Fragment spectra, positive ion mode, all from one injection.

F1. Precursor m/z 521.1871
369.1192 42 (C17H21O9+), 208.0713 119, 207.0654 1000 (C11H11O4+), 177.0543 67 (C10H9O3+), 176.0419 42, 175.0387 315 (C10H7O3+), 147.0423 40
Identity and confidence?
C22H33O14+; most likely C22H32O14 as [M+H]+. No structure assigned. Retention time: 3.3 min.
Chance of each structure for C22H32O14 [M+H]+: COc1cc(C=CC(=O)OCC2OC(OCC(O)C(O)C(O)CO)C(O)C(O)C2O)cc(OC)c1O (in silico) 0.21; other 0.79

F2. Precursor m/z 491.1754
208.0692 106, 207.0653 1000 (C11H11O4+), 175.0388 318 (C10H7O3+), 147.0444 81 (C9H7O2+)
What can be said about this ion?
C21H31O13+; most likely C21H30O13 as [M+H]+. No structure assigned. Retention time: 3.3 min.
Chance of each structure for C21H30O13 [M+H]+: COc1cc(C=CC(=O)OCC2OC(OCC(O)C(O)CO)C(O)C(O)C2O)cc(OC)c1O (in silico) 0.20; other 0.80

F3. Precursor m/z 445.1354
178.0581 107, 177.0547 1000 (C10H9O3+), 145.0284 271 (C9H5O2+)
Annotation?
C19H25O12+; most likely C19H24O12 as [M+H]+. No structure assigned. Retention time: 3.4 min.

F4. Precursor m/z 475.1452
208.0690 133, 207.0653 1000 (C11H11O4+), 176.0423 45, 175.0391 395 (C10H7O3+), 147.0438 116 (C9H7O2+)
Identity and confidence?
The ion is C20H27O13+. Retention time: 3.5 min.

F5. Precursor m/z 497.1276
497.1273 1000 (C20H26NaO13+ precursor), 363.1023 103, 322.0962 53, 321.0954 349 (C14H18NaO7+), 317.0472 33 (C10H14NaO10+), 299.0444 49, 291.0667 42, 208.0688 60, 207.0652 347 (C11H11O4+), 192.0659 29, 181.0857 116 (C10H13O3+), 177.0546 120 (C10H9O3+), 175.0373 137 (C8H8NaO3+), 147.0439 74 (C9H7O2+)
Annotation?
C20H26NaO13+; most likely C20H26O13 as [M+Na]+. No structure assigned. Retention time: 3.5 min.
Chance of each structure for C20H26O13 [M+Na]+: COc1cc(C=CC(=O)OCC(O)COC2OC(C(=O)O)C(O)C(O)C2O)cc(OC)c1O (in silico) 0.13; other 0.87

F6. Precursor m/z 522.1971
351.1064 53 (C17H19O8+), 208.0685 119, 207.0655 1000 (C11H11O4+), 176.0420 41, 175.0387 303 (C10H7O3+), 147.0448 93 (C9H7O2+), 137.0593 198 (C8H9O2+)
What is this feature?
The ion is C25H32NO11+. Retention time: 3.6 min.

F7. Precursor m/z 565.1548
565.1555 391 (C26H29O14+ precursor), 434.1165 242, 433.1131 1000 (C21H21O10+), 416.1068 121, 415.1029 503 (C21H19O9+), 398.0958 78, 397.0925 335 (C21H17O8+), 379.0810 76, 367.0810 95 (C20H15O7+), 343.0813 84 (C18H15O7+), 337.0707 116 (C19H13O6+), 314.0741 155, 313.0711 843 (C17H13O6+), 283.0605 109 (C16H11O5+)
Best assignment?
The ion is C26H29O14+. Likely class: Flavonoids. Retention time: 3.7 min.

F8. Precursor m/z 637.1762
477.1313 43, 476.1264 250, 475.1243 1000 (C23H23O11+), 457.1140 100 (C23H21O10+), 415.1039 104 (C21H19O9+), 397.0928 68 (C21H17O8+), 356.0860 70, 355.0816 319 (C19H15O7+), 313.0699 92 (C17H13O6+)
What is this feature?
C29H33O16+; most likely C29H32O16 as [M+H]+. No structure assigned. Retention time: 3.7 min.

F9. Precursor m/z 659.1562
659.1594 753 (C29H32NaO16+ precursor), 555.0804 52, 499.1130 80, 498.1101 191, 497.1058 1000 (C23H22NaO11+), 494.0959 62, 476.1292 81, 475.1231 302, 447.0578 61, 415.1021 99 (C21H19O9+), 355.0820 158 (C19H15O7+), 347.0932 126, 317.0608 52, 313.0722 63
Identity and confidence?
C29H32NaO16+; most likely C29H32O16 as [M+Na]+. No structure assigned. Retention time: 3.8 min.

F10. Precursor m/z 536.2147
178.0593 112, 177.0549 1000 (C10H9O3+), 145.0278 185 (C9H5O2+)
What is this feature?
The ion is C26H34NO11+. Retention time: 3.9 min.

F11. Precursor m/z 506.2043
344.1487 179 (C19H22NO5+), 207.0670 45, 178.0587 134, 177.0550 1000 (C10H9O3+), 151.0758 53 (C9H11O2+), 145.0298 167
Annotation?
C25H32NO10+; most likely C25H31NO10 as [M+H]+. No structure assigned. Likely class: Organooxygen compounds. Retention time: 3.9 min.
Chance of each structure for C25H31NO10 [M+H]+: Cimicifugamide, COc1cc(CCNC(=O)C=Cc2ccc(OC3OC(CO)C(O)C(O)C3O)c(OC)c2)ccc1O 0.28; COc1cc(C=CC(=O)NCCc2ccc(OC3OC(CO)C(O)C(O)C3O)c(OC)c2)ccc1O (in silico) 0.13; other 0.59

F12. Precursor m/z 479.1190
318.0674 66, 317.0665 355 (C16H13O7+), 316.0925 148, 315.0862 1000 (C17H15O6+), 300.0630 77, 282.0555 71
What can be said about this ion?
The ion is C22H23O12+. Likely class: Flavonoids. Retention time: 3.9 min.

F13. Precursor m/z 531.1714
369.1167 47 (C17H21O9+), 351.1083 91 (C17H19O8+), 215.1070 64 (C14H15O2+), 208.0682 139, 207.0660 1000 (C11H11O4+), 187.1127 61 (C13H15O+), 177.0551 171 (C10H9O3+), 175.0382 270 (C10H7O3+), 173.0942 52, 147.0435 60 (C9H7O2+)
Best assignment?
The ion is C23H31O14+. Retention time: 3.9 min.

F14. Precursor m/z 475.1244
475.1252 536 (C23H23O11+ precursor), 457.1133 133 (C23H21O10+), 416.1095 109 (C21H20O9+•), 415.1024 329 (C21H19O9+), 397.0925 239 (C21H17O8+), 379.0821 101 (C21H15O7+), 356.0844 181, 355.0819 738 (C19H15O7+), 337.0719 83 (C19H13O6+), 317.0661 780 (C16H13O7+), 314.0740 219, 313.0719 1000 (C17H13O6+), 295.0606 150 (C17H11O5+), 283.0598 255 (C16H11O5+)
Identity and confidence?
C23H23O11+; most likely C23H22O11 as [M+H]+. No structure assigned. Retention time: 4.0 min.

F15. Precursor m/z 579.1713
579.1710 372 (C27H31O14+ precursor), 448.1331 219, 447.1290 884 (C22H23O10+), 430.1220 138, 429.1184 554 (C22H21O9+), 412.1113 90, 411.1084 392 (C22H19O8+), 393.0977 81, 381.0984 100 (C21H17O7+), 357.0979 115 (C19H17O7+), 351.0864 121 (C20H15O6+), 328.0904 205, 327.0867 1000 (C18H15O6+), 297.0757 126 (C17H13O5+)
Which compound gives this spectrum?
C27H31O14+; most likely C27H30O14 as [M+H]+. No structure assigned. Retention time: 4.1 min.

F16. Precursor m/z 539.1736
539.1732 156 (C23H32NaO13+ precursor), 378.1242 189, 377.1215 1000 (C17H22NaO8+), 333.1315 162 (C16H22NaO6+), 291.1218 69 (C16H19O5+), 273.1100 170 (C14H18NaO4+), 229.1208 76 (C13H18NaO2+), 207.0656 161 (C11H11O4+), 177.0557 42
Best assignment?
C23H32NaO13+; most likely C23H32O13 as [M+Na]+. No structure assigned. Retention time: 4.2 min.

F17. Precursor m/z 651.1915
491.1441 45, 490.1422 261, 489.1398 1000 (C24H25O11+), 471.1288 158 (C24H23O10+), 429.1196 144 (C22H21O9+), 412.1115 40, 411.1081 163 (C22H19O8+), 393.0979 40 (C22H17O7+), 381.0968 49 (C21H17O7+), 370.1005 66, 369.0971 310 (C20H17O7+), 327.0872 83 (C18H15O6+), 297.0764 73 (C17H13O5+)
Which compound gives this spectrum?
C30H35O16+; most likely C30H34O16 as [M+H]+. No structure assigned. Retention time: 4.3 min.

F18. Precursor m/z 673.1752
673.1724 881 (C30H34NaO16+ precursor), 513.1234 53, 512.1201 346, 511.1205 1000 (C24H24NaO11+), 490.1459 40, 489.1417 79, 471.1257 61 (C22H24NaO10+), 429.1144 78 (C20H22NaO9+), 369.0956 67, 207.0642 47, 177.0535 58
Best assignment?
C30H34NaO16+; most likely C30H34O16 as [M+Na]+. No structure assigned. Retention time: 4.3 min.

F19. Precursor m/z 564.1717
428.1280 135, 427.1231 490 (C19H23O11+), 388.1237 49 (C16H22NO10+), 252.0942 51, 251.0920 322 (C13H15O5+), 212.0936 54, 207.0656 57 (C11H11O4+), 178.0594 99, 177.0550 1000 (C10H9O3+), 145.0289 102 (C9H5O2+)
Best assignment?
The ion is C26H30NO13+. Retention time: 4.3 min.

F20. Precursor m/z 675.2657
658.2597 232, 657.2552 535 (C35H37N4O9+), 639.2419 148, 625.2360 213, 505.1824 101 (C24H29N2O10+), 504.1750 280 (C27H26N3O7+), 492.1790 280, 474.1607 149, 473.1523 233, 472.1515 1000 (C26H22N3O6+), 460.1852 177 (C26H26N3O5+), 454.1372 207 (C23H22N2O8+•), 428.1576 150 (C22H24N2O7+•), 166.0846 234
Best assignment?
C35H39N4O10+; most likely C35H38N4O10 as [M+H]+. No structure assigned. Retention time: 4.8 min.

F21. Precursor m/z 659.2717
357.1436 51 (C19H21N2O5+), 325.1175 73 (C18H17N2O4+), 304.1369 77, 303.1344 429 (C16H19N2O4+), 301.1180 64 (C16H17N2O4+), 286.1277 148, 285.1236 1000 (C16H17N2O3+), 244.1192 48, 243.1152 188, 204.0660 320 (C11H10NO3+), 166.0872 81 (C9H12NO2+)
Identity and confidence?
C35H39N4O9+; most likely C35H38N4O9 as [M+H]+. No structure assigned. Retention time: 4.9 min.
Chance of each structure for C35H38N4O9 [M+H]+: COC(=O)C1C(=O)c2c([nH]c(Cc3[nH]c(C=O)c(C)c3CCO)c2C)C1c1[nH]c(C=C2NC(=O)C(C3CO3)=C2C)c(C)c1CCC(=O)O (in silico) 0.20; other 0.80

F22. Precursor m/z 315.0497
315.0493 287 (C16H11O7+ precursor), 301.0291 160, 300.0273 1000 (C15H8O7+•), 149.0600 344, 105.0336 144 (C7H5O+)
Identity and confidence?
C16H11O7+; most likely C16H10O7 as [M+H]+. No structure assigned. Retention time: 5.3 min.

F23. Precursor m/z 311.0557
311.0556 1000 (C17H11O6+ precursor), 296.0321 292, 283.0605 100 (C16H11O5+), 268.0361 146 (C15H8O5+•), 266.0257 50, 255.0672 47, 240.0448 46, 238.0259 66, 227.0523 41, 149.0597 96
Which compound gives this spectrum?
The ion is C17H11O6+. Retention time: 6.0 min.
Chance of each structure: Boeravinone O, COc1cc(O)c2c(=O)c3c(oc2c1)C(O)Oc1c(O)cccc1-3 as [M+H-H2O]+ 0.22; COc1c(O)c(O)cc2c3c(oc12)C(=O)c1ccccc1C3=O as [M+H]+ 0.05; other 0.73

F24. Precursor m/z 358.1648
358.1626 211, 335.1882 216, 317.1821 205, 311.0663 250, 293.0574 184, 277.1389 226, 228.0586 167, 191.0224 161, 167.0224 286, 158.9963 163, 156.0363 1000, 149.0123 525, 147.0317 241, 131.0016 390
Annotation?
No confident match or formula. Retention time: 6.3 min.

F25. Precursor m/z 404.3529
404.3536 344 (C26H46NO2+ precursor), 388.3329 65, 387.3224 169, 177.0893 89, 163.0764 541 (C10H11O2+), 159.0798 208 (C11H11O+), 151.0762 524 (C9H11O2+), 150.0627 90, 149.0601 1000 (C9H9O2+), 145.0654 133 (C10H9O+), 137.0622 147, 133.0640 64 (C9H9O+), 131.0479 177, 103.0560 61
What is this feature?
The ion is best explained as C26H46NO2+. Retention time: 7.6 min.

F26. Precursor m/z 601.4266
352.2409 548 (C24H32O2+•), 233.1543 461 (C15H21O2+), 221.1535 1000 (C14H21O2+), 203.1437 400 (C14H19O+), 173.1327 414 (C13H17+), 171.1176 503 (C13H15+), 167.1068 787 (C10H15O2+), 165.0903 573 (C10H13O2+), 159.1174 612 (C12H15+), 157.1018 628 (C12H13+), 145.1005 758 (C11H13+), 133.1010 613 (C10H13+), 121.1015 666 (C9H13+), 119.0861 512 (C9H11+)
What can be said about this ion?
The ion is C40H57O4+. Retention time: 8.4 min.

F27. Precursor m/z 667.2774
667.2751 625 (C37H39N4O8+ precursor), 650.2700 465, 649.2675 1000 (C37H37N4O7+), 622.0261 104, 621.2632 124, 608.2564 106, 607.2511 169, 590.2449 89, 589.2499 255, 581.2673 147, 580.2655 398, 564.2744 190 (C36H38NO5+), 563.2667 498, 517.2228 252
Annotation?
C37H39N4O8+; most likely C37H38N4O8 as [M+H]+. No structure assigned. Likely class: Tetrapyrroles and derivatives. Retention time: 8.7 min.
Chance of each structure for C37H38N4O8 [M+H]+: C=CC1=C(C)C2=NC1=CC1=NC(=C(CC)C1=CO)C=C1N=C3C(=C1C)C(=O)OC(O)(C(=O)OC)C3=C1NC(=C2)C(C)C1CCC(=O)OCC 0.13; other 0.87

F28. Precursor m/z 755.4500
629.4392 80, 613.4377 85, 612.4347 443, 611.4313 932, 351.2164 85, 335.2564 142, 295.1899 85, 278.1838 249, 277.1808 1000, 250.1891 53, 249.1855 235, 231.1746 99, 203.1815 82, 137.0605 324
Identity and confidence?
Not annotated. Retention time: 8.9 min.

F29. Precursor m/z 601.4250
520.3551 129 (C34H48O4+•), 440.2927 149 (C28H40O4+•), 352.2426 188, 340.2404 190 (C23H32O2+•), 221.1546 1000 (C14H21O2+), 203.1446 217, 181.1241 196, 165.0918 592 (C10H13O2+), 163.1118 118 (C11H15O+), 159.1155 134, 157.1012 130 (C12H13+), 151.0755 125 (C9H11O2+), 145.1023 234, 133.1011 158 (C10H13+)
Identity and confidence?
The ion is C40H57O4+. Retention time: 9.1 min.

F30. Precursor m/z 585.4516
585.4507 1000 (C37H61O5+ precursor), 567.4402 162 (C37H59O4+), 335.2584 203 (C21H35O3+), 307.2271 179 (C19H31O3+), 261.2228 134, 187.1477 87 (C14H19+), 173.1332 100 (C13H17+), 159.1176 137 (C12H15+), 149.1321 89 (C11H17+), 147.1163 121 (C11H15+), 135.1176 198 (C10H15+), 133.1010 146 (C10H13+), 121.1020 140 (C9H13+), 109.1011 112 (C8H13+)
What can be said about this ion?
Ion formula probably C37H61O5+. Retention time: 9.2 min.

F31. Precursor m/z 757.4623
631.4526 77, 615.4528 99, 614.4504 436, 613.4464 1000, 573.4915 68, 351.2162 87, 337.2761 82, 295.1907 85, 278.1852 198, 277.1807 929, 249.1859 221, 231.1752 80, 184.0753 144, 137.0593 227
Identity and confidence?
Unassigned. Retention time: 9.3 min.

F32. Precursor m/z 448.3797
448.3801 44 (C28H50NO3+ precursor), 154.0867 215 (C8H12NO2+), 138.0627 104, 137.0598 1000 (C8H9O2+)
Annotation?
C28H50NO3+; most likely C28H49NO3 as [M+H]+. No structure assigned. Retention time: 9.5 min.
Chance of each structure for C28H49NO3 [M+H]+: N-[2-(3,4-dihydroxyphenyl)ethyl]icosanamide, CCCCCCCCCCCCCCCCCCCC(=O)NCCc1ccc(O)c(O)c1 (in silico) 0.22; other 0.78

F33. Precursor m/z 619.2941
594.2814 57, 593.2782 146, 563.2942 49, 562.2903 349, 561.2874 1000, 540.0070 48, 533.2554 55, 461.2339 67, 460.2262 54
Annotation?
Unassigned. Retention time: 9.7 min.

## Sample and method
Source given for the study: food metagenome
Mass spectrometer: maXis
Sample: method: C18 reverse phase, positive ESI, maXis Impact HD; extract: ethanol-water; material: food
Study: GFOP - Food - Plate1-26;28
Tags: Food, Global FoodOmics, GFOP, Beverage
Repository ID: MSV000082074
